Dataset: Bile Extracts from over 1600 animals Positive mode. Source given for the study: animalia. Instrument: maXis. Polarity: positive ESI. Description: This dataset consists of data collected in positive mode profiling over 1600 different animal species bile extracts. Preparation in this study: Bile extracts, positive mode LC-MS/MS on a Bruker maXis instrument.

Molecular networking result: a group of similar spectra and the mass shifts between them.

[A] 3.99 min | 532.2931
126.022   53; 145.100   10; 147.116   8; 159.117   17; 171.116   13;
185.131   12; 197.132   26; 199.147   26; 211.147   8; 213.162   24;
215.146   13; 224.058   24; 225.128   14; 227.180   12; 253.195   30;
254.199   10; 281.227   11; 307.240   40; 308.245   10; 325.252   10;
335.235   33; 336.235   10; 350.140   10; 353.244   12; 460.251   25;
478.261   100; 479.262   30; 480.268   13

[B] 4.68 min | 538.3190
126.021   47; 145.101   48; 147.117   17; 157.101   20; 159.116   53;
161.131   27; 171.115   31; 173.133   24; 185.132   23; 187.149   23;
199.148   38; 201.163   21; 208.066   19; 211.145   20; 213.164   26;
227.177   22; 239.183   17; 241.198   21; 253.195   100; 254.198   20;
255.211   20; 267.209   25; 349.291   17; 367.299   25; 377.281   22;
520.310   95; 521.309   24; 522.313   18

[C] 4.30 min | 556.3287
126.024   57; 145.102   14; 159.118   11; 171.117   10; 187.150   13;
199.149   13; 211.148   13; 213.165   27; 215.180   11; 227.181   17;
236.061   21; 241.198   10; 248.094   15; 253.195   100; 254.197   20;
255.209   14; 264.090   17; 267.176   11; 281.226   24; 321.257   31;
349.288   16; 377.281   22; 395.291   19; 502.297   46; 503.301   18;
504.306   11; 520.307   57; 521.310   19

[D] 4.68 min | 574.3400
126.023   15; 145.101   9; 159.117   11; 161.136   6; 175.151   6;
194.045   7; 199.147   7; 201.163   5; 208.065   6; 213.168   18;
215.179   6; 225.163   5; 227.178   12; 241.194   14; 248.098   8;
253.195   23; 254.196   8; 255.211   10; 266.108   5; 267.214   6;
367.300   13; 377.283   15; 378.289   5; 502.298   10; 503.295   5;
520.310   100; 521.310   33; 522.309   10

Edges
D vs C: delta m/z 18.011, +H2O
D vs A: delta m/z 42.047, +C3H6
D vs B: delta m/z 36.021, +H4O2

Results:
D: C29H51NO8S, [M+H]+: CC(CCC(O)C(C)C(=O)NCCS(=O)(=O)O)C1CCC2C3C(O)CC4CC(O)CCC4(C)C3CC(O)C12C or an isomer (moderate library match).
C: Fragment formulas: 520.307 C29H46NO5S+, 502.297 C29H44NO4S+, 281.226 C21H29+, 253.195 C19H25+, 213.165 C16H21+, 126.024 C2H8NO3S+. Ion formula C29H50NO7S+; adduct and structure open. Likely class: Steroids and steroid derivatives.
A: Likely formula C26H45NO8S ([M+H]+, ion C26H46NO8S+). Likely class: Steroids and steroid derivatives.
B: Ion formula C29H48NO6S+; adduct and structure open. Likely class: Steroids and steroid derivatives.
